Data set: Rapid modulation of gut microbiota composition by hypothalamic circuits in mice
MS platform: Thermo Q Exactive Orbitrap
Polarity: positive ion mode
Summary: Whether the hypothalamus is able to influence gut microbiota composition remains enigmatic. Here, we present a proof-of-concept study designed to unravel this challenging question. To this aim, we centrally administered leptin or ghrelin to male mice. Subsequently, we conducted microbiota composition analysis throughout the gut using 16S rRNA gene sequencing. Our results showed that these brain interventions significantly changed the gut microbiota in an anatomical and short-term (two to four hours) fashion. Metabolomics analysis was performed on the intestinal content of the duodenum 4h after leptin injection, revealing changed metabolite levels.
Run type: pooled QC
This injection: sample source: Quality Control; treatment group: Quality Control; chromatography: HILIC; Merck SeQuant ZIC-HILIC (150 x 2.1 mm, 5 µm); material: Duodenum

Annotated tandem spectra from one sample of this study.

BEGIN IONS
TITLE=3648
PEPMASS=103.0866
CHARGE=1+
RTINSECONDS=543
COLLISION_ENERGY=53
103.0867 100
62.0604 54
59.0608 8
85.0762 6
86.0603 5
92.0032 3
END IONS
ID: Composition C4H11N2O+; not identified further. Class: Organonitrogen compounds. Estimated probability 1.00.
Peak formulas, by exact mass: 103.0867 precursor; 86.0603 C4H8NO+ (loss of NH3); 85.0762 C4H9N2+ (loss of H2O); 62.0604 C2H8NO+ (loss of C2H3N); 59.0608 C2H7N2+ (loss of C2H4O)

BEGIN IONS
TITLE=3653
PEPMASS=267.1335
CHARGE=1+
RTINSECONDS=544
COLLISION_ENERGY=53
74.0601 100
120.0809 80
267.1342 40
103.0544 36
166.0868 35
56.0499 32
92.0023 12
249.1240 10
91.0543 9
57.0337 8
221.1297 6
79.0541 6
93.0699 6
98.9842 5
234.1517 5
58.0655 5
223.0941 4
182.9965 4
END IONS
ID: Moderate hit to H-Thr-Phe-OH, CC(O)C(N)C(=O)NC(Cc1ccccc1)C(=O)O; C13H18N2O4 as [M+H]+. The formula is firmer than the structure.
Peak formulas, by exact mass: 267.1342 precursor; 249.1240 C13H17N2O3+ (loss of H2O); 221.1297 C12H17N2O2+ (loss of CH2O2); 166.0868 C9H12NO2+; 120.0809 C8H10N+; 91.0543 C7H7+; 74.0601 C3H8NO+; 58.0655 C3H8N+; 57.0337 C3H5O+; 56.0499 C3H6N+

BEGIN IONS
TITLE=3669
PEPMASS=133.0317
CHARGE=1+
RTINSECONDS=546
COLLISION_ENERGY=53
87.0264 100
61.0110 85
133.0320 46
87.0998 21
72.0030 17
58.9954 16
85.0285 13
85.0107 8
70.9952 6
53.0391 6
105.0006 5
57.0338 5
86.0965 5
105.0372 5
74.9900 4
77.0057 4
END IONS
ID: Composition C5H9O2S+; not identified further. Estimated probability 1.00.
Peak formulas, by exact mass: 133.0320 precursor; 105.0372 C4H9OS+ (loss of CO); 105.0006 C3H5O2S+ (loss of C2H4); 87.0264 C4H7S+ (loss of CH2O2); 85.0285 C4H5O2+ (loss of CH4S); 85.0107 C4H5S+ (loss of CH4O2); 77.0057 C2H5OS+ (loss of C3H4O); 74.9900 C2H3OS+ (loss of C3H6O); 70.9952 C3H3S+ (loss of C2H6O2); 61.0110 C2H5S+ (loss of C3H4O2); 58.9954 C2H3S+ (loss of C3H6O2); 57.0338 C3H5O+ (loss of C2H4OS); 53.0391 C4H5+ (loss of CH4O2S)

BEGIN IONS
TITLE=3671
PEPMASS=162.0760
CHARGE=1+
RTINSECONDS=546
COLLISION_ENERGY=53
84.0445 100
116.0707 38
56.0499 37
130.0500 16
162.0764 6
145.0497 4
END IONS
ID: [M+H]+ of Glutamic acid gamma methyl ester (C6H11NO4); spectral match. COC(=O)CCC(N)C(=O)O.
Peak formulas, by exact mass: 162.0764 precursor; 145.0497 C6H9O4+ (loss of NH3); 130.0500 C5H8NO3+ (loss of CH4O); 116.0707 C5H10NO2+ (loss of CH2O2); 84.0445 C4H6NO+ (loss of C2H6O3); 56.0499 C3H6N+

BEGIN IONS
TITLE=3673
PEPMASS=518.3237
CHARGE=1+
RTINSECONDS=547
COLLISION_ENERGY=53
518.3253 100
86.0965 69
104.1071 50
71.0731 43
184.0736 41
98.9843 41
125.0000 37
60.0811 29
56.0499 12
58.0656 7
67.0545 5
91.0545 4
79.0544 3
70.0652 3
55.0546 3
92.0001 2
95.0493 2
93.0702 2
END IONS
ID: Composition C26H49NO7P+; not identified further. Estimated probability 0.99.
Peak formulas, by exact mass: 518.3253 precursor; 184.0736 C5H15NO4P+; 125.0000 C2H6O4P+; 104.1071 C5H14NO+; 98.9843 H4O4P+; 91.0545 C7H7+; 86.0965 C5H12N+; 79.0544 C6H7+; 70.0652 C4H8N+; 67.0545 C5H7+; 60.0811 C3H10N+; 58.0656 C3H8N+; 56.0499 C3H6N+

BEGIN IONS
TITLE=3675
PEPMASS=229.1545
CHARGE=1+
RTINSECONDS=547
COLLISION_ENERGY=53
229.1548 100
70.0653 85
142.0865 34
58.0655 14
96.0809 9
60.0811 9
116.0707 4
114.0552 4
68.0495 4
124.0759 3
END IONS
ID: Composition C11H21N2O3+; not identified further. Estimated probability 0.99.
Peak formulas, by exact mass: 229.1548 precursor; 142.0865 C7H12NO2+ (loss of C4H9NO); 116.0707 C5H10NO2+; 114.0552 C5H8NO2+; 96.0809 C6H10N+; 70.0653 C4H8N+; 68.0495 C4H6N+; 60.0811 C3H10N+; 58.0655 C3H8N+
Candidates for C11H20N2O3 [M]+, with the chance of each: Tmap, CC(C(=O)N1CCCC1C(=O)[O-])[N+](C)(C)C (0.30); other (0.70)

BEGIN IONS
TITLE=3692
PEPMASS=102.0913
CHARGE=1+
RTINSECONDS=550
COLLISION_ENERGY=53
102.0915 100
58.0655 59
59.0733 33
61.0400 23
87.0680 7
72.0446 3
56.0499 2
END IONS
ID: Composition C5H12NO+; not identified further. Possibly formed in the source. Estimated probability 1.00.
Peak formulas, by exact mass: 102.0915 precursor; 72.0446 C3H6NO+ (loss of C2H6); 58.0655 C3H8N+ (loss of C2H4O)

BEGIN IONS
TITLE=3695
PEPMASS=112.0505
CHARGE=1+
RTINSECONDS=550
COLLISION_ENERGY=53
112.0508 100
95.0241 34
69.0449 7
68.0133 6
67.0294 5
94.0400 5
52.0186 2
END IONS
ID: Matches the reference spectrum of Cytosine. Formula C4H5N3O, ion [M+H]+, structure N=c1ccnc(O)[nH]1.
Peak formulas, by exact mass: 112.0508 precursor; 95.0241 C4H3N2O+ (loss of NH3); 94.0400 C4H4N3+ (loss of H2O); 69.0449 C3H5N2+ (loss of HNCO); 68.0133 C3H2NO+ (loss of CH4N2); 67.0294 C3H3N2+ (loss of CH3NO); 52.0186 C3H2N+ (loss of CH4N2O)

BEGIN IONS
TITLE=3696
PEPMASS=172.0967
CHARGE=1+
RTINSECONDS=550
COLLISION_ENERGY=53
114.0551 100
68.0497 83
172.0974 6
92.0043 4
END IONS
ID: Composition C8H14NO3+; not identified further. Estimated probability 0.96.
Peak formulas, by exact mass: 172.0974 precursor; 114.0551 C5H8NO2+ (loss of C3H6O); 68.0497 C4H6N+

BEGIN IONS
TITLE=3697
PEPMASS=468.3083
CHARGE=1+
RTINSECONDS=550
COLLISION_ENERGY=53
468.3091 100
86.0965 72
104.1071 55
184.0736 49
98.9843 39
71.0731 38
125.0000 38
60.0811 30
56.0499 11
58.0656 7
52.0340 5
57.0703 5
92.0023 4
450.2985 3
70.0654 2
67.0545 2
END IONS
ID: Level 3: LPC 14:0 | C22H46NO7P | [M+H]+. Branching and the place of the chain on the backbone are not determined.
Peak formulas, by exact mass: 468.3091 precursor; 450.2985 C22H45NO6P+ (loss of H2O); 184.0736 C5H15NO4P+; 125.0000 C2H6O4P+; 104.1071 C5H14NO+; 98.9843 H4O4P+; 86.0965 C5H12N+; 60.0811 C3H10N+; 58.0656 C3H8N+; 57.0703 C4H9+; 56.0499 C3H6N+

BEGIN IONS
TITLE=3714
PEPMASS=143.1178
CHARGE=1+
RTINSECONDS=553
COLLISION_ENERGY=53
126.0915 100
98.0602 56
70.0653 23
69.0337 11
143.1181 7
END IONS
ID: Composition C7H15N2O+; not identified further. Class: Pyrrolidines. Estimated probability 1.00.
Peak formulas, by exact mass: 143.1181 precursor; 126.0915 C7H12NO+ (loss of NH3); 98.0602 C5H8NO+ (loss of C2H7N); 70.0653 C4H8N+ (loss of C3H7NO); 69.0337 C4H5O+ (loss of C3H10N2)

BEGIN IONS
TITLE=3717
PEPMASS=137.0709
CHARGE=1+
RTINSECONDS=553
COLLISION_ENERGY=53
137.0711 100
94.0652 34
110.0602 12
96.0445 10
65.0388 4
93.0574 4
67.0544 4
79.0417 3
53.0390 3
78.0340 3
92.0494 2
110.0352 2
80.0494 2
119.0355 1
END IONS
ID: [M]+ of 1-Methylnicotinamide (C7H9N2O); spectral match. C[n+]1cccc(C(N)=O)c1.
Peak formulas, by exact mass: 137.0711 precursor; 110.0602 C6H8NO+ (loss of HCN); 96.0445 C5H6NO+ (loss of C2H3N); 94.0652 C6H8N+ (loss of HNCO); 93.0574 C6H7N+•; 92.0494 C6H6N+ (loss of CH3NO); 80.0494 C5H6N+ (loss of C2H3NO); 78.0340 C5H4N+ (loss of C2H5NO); 67.0544 C5H7+ (loss of C2H2N2O); 65.0388 C5H5+ (loss of C2H4N2O); 53.0390 C4H5+ (loss of C3H4N2O)

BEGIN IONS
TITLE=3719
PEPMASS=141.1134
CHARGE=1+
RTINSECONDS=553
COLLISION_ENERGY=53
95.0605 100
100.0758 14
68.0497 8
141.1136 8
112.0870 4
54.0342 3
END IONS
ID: Likely formula C6H12N4 ([M+H]+, ion C6H13N4+). Estimated probability 0.98.
Peak formulas, by exact mass: 141.1136 precursor; 112.0870 C5H10N3+ (loss of CH3N); 95.0605 C5H7N2+ (loss of CH6N2); 68.0497 C4H6N+ (loss of C2H7N3)
Candidates for C6H12N4 [M+H]+, with the chance of each: Methenamine, C1N2CN3CN1CN(C2)C3 (0.49); 1,3,5-triazatricyclo[3.3.1.03,7]nonan-7-amine, NC12CN3CN(CN1C3)C2 (0.12); 1,2,3,4,5,6,7,8-octahydropyrazino[2,3-b]pyrazine, C1CNC2=C(N1)NCCN2 (0.04); other (0.35)

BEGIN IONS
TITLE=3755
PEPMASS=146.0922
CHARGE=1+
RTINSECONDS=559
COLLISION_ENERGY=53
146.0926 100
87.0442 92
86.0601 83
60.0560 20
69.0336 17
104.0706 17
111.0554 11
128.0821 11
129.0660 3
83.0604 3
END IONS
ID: [M+H]+ of 4-guanidinobutanoic acid (C5H11N3O2); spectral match. NC(N)=NCCCC(=O)O.
Peak formulas, by exact mass: 146.0926 precursor; 129.0660 C5H9N2O2+ (loss of NH3); 128.0821 C5H10N3O+ (loss of H2O); 111.0554 C5H7N2O+ (loss of H2O + NH3); 104.0706 C4H10NO2+ (loss of CH2N2); 87.0442 C4H7O2+ (*CCCC(=O)O); 86.0601 C4H8NO+ (loss of CH4N2O); 83.0604 C4H7N2+ (loss of CH5NO2); 69.0336 C4H5O+ (loss of CH7N3O)

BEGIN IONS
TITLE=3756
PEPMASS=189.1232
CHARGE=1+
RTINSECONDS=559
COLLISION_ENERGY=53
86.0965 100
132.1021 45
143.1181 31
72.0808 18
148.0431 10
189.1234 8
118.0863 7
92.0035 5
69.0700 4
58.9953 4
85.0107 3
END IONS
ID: Likely formula C8H16N2O3 ([M+H]+, ion C8H17N2O3+). Class: Carboxylic acids and derivatives. Estimated probability 0.95.
Peak formulas, by exact mass: 189.1234 precursor; 143.1181 C7H15N2O+ (loss of CH2O2); 132.1021 C6H14NO2+ (loss of C2H3NO); 118.0863 C5H12NO2+ (loss of C3H5NO); 86.0965 C5H12N+; 72.0808 C4H10N+
Candidates for C8H16N2O3 [M+H]+, with the chance of each: Gly-Ile, CCC(C)C(NC(=O)CN)C(=O)O (0.15); Gly-Leu, CC(C)CC(NC(=O)CN)C(=O)O (0.12); other (0.73)

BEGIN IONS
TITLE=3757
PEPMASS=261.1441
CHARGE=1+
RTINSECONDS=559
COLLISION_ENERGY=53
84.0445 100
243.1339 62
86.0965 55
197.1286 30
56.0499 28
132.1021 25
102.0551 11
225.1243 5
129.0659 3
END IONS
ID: Likely formula C11H20N2O5 ([M+H]+, ion C11H21N2O5+). Class: Carboxylic acids and derivatives. Estimated probability 0.98.
Peak formulas, by exact mass: 243.1339 C11H19N2O4+ (loss of H2O); 225.1243 C11H17N2O3+ (loss of 2 H2O); 197.1286 C10H17N2O2+ (loss of CH2O2 + H2O); 132.1021 C6H14NO2+; 102.0551 C4H8NO2+; 86.0965 C5H12N+; 84.0445 C4H6NO+; 56.0499 C3H6N+
Candidates for C11H20N2O5 [M+H]+, with the chance of each: glutamylisoleucine, CCC(C)C(NC(=O)C(N)CCC(=O)O)C(=O)O (0.43); Glu-Leu, CC(C)CC(NC(=O)C(N)CCC(=O)O)C(=O)O (0.03); gamma-Glu-Ile, CCC(C)C(NC(=O)CCC(N)C(=O)O)C(=O)O (0.03); other (0.51)

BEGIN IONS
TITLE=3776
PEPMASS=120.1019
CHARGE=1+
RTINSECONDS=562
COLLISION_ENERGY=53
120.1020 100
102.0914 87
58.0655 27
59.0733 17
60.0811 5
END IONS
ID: Composition C5H14NO2+; not identified further. Estimated probability 1.00.
Peak formulas, by exact mass: 120.1020 precursor; 102.0914 C5H12NO+ (loss of H2O); 60.0811 C3H10N+ (loss of C2H4O2); 58.0655 C3H8N+ (loss of C2H6O2)
Candidates for C5H13NO2 [M+H]+, with the chance of each: 1-hydroxy-2-(trimethylazaniumyl)ethanolate, C[N+](C)(C)CC([O-])O (0.47); other (0.53)

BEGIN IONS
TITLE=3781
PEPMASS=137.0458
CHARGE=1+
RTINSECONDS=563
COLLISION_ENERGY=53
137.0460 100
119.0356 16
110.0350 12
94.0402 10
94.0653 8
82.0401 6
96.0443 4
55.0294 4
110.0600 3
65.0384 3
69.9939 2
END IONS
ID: [M+H]+ of C5H4N4O. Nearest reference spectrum Hypoxanthine, O=c1[nH]cnc2[nH]cnc12; the fit is partial, so an isomer is as likely.
Peak formulas, by exact mass: 137.0460 precursor; 119.0356 C5H3N4+ (loss of H2O); 110.0350 C4H4N3O+ (loss of HCN); 94.0402 C4H4N3+ (loss of HNCO); 82.0401 C3H4N3+ (loss of C2HNO); 55.0294 C2H3N2+ (loss of C3H2N2O)

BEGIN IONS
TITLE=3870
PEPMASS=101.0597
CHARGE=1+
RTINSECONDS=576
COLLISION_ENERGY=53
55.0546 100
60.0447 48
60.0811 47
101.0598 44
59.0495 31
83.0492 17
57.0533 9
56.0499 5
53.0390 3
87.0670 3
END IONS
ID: Likely formula C5H8O2 ([M+H]+, ion C5H9O2+). Estimated probability 0.99.
Peak formulas, by exact mass: 101.0598 precursor; 83.0492 C5H7O+ (loss of H2O); 59.0495 C3H7O+ (loss of C2H2O); 55.0546 C4H7+ (loss of CH2O2)
Candidates for C5H8O2 [M+H]+, with the chance of each: 5-valerolactone, O=C1CCCCO1 (0.38); 4-pentenoic acid, C=CCCC(=O)O (0.12); Gamma-Valerolactone, CC1CCC(=O)O1 (0.07); other (0.43)

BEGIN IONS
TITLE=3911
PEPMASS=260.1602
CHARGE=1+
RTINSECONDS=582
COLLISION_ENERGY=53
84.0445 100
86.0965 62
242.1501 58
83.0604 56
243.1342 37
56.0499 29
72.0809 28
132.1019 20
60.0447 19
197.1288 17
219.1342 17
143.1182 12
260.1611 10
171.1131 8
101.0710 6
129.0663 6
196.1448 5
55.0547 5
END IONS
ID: Likely formula C11H21N3O4 ([M+H]+, ion C11H22N3O4+). Estimated probability 0.96.
Peak formulas, by exact mass: 260.1611 precursor; 243.1342 C11H19N2O4+ (loss of NH3); 242.1501 C11H20N3O3+ (loss of H2O); 219.1342 C9H19N2O4+ (loss of C2H3N); 197.1288 C10H17N2O2+ (loss of CH5NO2); 196.1448 C10H18N3O+ (loss of CH2O2 + H2O); 171.1131 C8H15N2O2+ (loss of C3H7NO2); 143.1182 C7H15N2O+; 132.1019 C6H14NO2+; 129.0663 C5H9N2O2+; 101.0710 C4H9N2O+; 86.0965 C5H12N+; 84.0445 C4H6NO+; 83.0604 C4H7N2+; 72.0809 C4H10N+; 60.0447 C2H6NO+; 56.0499 C3H6N+; 55.0547 C4H7+
Candidates for C11H21N3O4 [M+H]+, with the chance of each: Gln-Ile, CCC(C)C(NC(=O)C(N)CCC(N)=O)C(=O)O (0.13); Gln-Leu, CC(C)CC(NC(=O)C(N)CCC(N)=O)C(=O)O (0.04); other (0.83)

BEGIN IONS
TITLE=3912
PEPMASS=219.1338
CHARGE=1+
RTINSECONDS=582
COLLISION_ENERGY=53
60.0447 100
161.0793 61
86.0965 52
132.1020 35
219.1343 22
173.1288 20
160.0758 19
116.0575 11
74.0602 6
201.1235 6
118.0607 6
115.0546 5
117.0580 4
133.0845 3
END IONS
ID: Composition C9H19N2O4+; not identified further. Estimated probability 1.00. Co-elutes with 3911, which gives this ion as a fragment: possibly formed in the source.
Peak formulas, by exact mass: 219.1343 precursor; 201.1235 C9H17N2O3+ (loss of H2O); 173.1288 C8H17N2O2+ (loss of CH2O2); 132.1020 C6H14NO2+ (loss of C3H5NO2); 86.0965 C5H12N+; 74.0602 C3H8NO+; 60.0447 C2H6NO+

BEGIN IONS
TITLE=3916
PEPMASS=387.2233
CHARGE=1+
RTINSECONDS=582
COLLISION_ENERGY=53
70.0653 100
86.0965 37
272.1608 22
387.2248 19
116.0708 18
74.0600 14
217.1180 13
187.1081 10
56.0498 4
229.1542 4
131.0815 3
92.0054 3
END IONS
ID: Likely formula C17H30N4O6 ([M+H]+, ion C17H31N4O6+). Estimated probability 0.98.
Peak formulas, by exact mass: 387.2248 precursor; 272.1608 C12H22N3O4+; 229.1542 C11H21N2O3+; 217.1180 C9H17N2O4+; 187.1081 C8H15N2O3+; 116.0708 C5H10NO2+; 86.0965 C5H12N+; 74.0600 C3H8NO+; 70.0653 C4H8N+; 56.0498 C3H6N+

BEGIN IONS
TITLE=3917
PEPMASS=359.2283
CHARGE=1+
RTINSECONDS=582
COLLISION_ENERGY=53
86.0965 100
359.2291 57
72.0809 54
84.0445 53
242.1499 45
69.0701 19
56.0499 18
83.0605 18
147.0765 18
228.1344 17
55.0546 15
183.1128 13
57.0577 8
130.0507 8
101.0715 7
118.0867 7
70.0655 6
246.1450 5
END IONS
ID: Likely formula C16H30N4O5 ([M+H]+, ion C16H31N4O5+). Class: Carboxylic acids and derivatives. Estimated probability 0.99.
Peak formulas, by exact mass: 359.2291 precursor; 246.1450 C10H20N3O4+; 242.1499 C11H20N3O3+; 228.1344 C10H18N3O3+; 183.1128 C9H15N2O2+; 147.0765 C5H11N2O3+; 130.0507 C5H8NO3+; 118.0867 C5H12NO2+; 101.0715 C4H9N2O+; 86.0965 C5H12N+; 84.0445 C4H6NO+; 83.0605 C4H7N2+; 72.0809 C4H10N+; 70.0655 C4H8N+; 69.0701 C5H9+; 56.0499 C3H6N+; 55.0546 C4H7+
Candidates for C16H30N4O5 [M+H]+, with the chance of each: Ile-Gln-Val, CCC(C)C(N)C(=O)NC(CCC(N)=O)C(=O)NC(C(=O)O)C(C)C (0.49); other (0.51)

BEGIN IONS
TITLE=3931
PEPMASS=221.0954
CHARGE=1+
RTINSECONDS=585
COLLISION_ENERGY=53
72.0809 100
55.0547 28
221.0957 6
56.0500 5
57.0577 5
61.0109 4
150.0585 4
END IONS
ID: Likely formula C8H16N2O3S ([M+H]+, ion C8H17N2O3S+). Estimated probability 1.00.
Peak formulas, by exact mass: 221.0957 precursor; 150.0585 C5H12NO2S+ (loss of C3H5NO); 72.0809 C4H10N+; 61.0109 C2H5S+; 56.0500 C3H6N+; 55.0547 C4H7+
Candidates for C8H16N2O3S [M+H]+, with the chance of each: Val-Cys, CC(C)C(N)C(=O)NC(CS)C(=O)O (0.20); other (0.80)

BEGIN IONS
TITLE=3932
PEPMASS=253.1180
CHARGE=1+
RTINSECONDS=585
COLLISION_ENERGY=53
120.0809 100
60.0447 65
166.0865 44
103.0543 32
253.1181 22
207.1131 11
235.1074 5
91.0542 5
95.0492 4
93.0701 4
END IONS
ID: C12H16N2O4, [M+H]+: Ser-phe or an isomer (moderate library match). NC(CO)C(=O)NC(Cc1ccccc1)C(=O)O.
Peak formulas, by exact mass: 253.1181 precursor; 235.1074 C12H15N2O3+ (loss of H2O); 207.1131 C11H15N2O2+ (loss of CH2O2); 166.0865 C9H12NO2+ (loss of C3H5NO2); 120.0809 C8H10N+; 60.0447 C2H6NO+

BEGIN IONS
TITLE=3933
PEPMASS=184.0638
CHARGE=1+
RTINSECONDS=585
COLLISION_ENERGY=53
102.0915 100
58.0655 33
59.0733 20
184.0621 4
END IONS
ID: Composition C5H14NO4S+; not identified further. Estimated probability 0.99.
Peak formulas, by exact mass: 184.0621 precursor; 102.0915 C5H12NO+ (loss of H2O3S); 58.0655 C3H8N+

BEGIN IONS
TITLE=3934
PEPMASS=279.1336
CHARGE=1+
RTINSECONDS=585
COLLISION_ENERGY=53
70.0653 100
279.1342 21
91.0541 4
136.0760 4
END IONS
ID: Likely formula C14H18N2O4 ([M+H]+, ion C14H19N2O4+). Class: Carboxylic acids and derivatives. Estimated probability 0.99.
Peak formulas, by exact mass: 279.1342 precursor; 91.0541 C7H7+; 70.0653 C4H8N+
Candidates for C14H18N2O4 [M+H]+, with the chance of each: prolyltyrosine, O=C(O)C(Cc1ccc(O)cc1)NC(=O)C1CCCN1 (0.46); other (0.54)

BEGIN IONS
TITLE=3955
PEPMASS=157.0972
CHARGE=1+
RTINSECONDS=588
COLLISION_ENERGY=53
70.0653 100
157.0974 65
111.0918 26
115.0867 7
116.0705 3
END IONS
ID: Likely formula C7H12N2O2 ([M+H]+, ion C7H13N2O2+). Class: Carboxylic acids and derivatives. Estimated probability 0.90.
Peak formulas, by exact mass: 157.0974 precursor; 115.0867 C5H11N2O+ (loss of C2H2O); 111.0918 C6H11N2+ (loss of CH2O2); 70.0653 C4H8N+ (loss of C3H5NO2)
Candidates for C7H12N2O2 [M+H]+, with the chance of each: 4-Homoectoine, CC1=NCCCC(C(=O)O)N1 (0.18); other (0.82)

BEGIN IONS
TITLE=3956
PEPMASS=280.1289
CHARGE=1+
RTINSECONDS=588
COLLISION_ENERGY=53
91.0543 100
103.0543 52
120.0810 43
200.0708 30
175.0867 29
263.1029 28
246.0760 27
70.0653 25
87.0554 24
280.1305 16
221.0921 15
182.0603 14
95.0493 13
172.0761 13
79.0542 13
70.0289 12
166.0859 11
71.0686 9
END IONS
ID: Level 3: C13H17N3O4 | [M+H]+ | asparaginyl-phenylalanine or isomer | NC(=O)CC(N)C(=O)NC(Cc1ccccc1)C(=O)O.
Peak formulas, by exact mass: 280.1305 precursor; 263.1029 C13H15N2O4+ (loss of NH3); 221.0921 C11H13N2O3+ (loss of C2H5NO); 200.0708 C12H10NO2+ (loss of CH8N2O2); 182.0603 C12H8NO+ (loss of CH10N2O3); 175.0867 C10H11N2O+; 172.0761 C11H10NO+; 166.0859 C9H12NO2+; 120.0810 C8H10N+; 103.0543 C8H7+; 91.0543 C7H7+; 87.0554 C3H7N2O+; 70.0653 C4H8N+; 70.0289 C3H4NO+
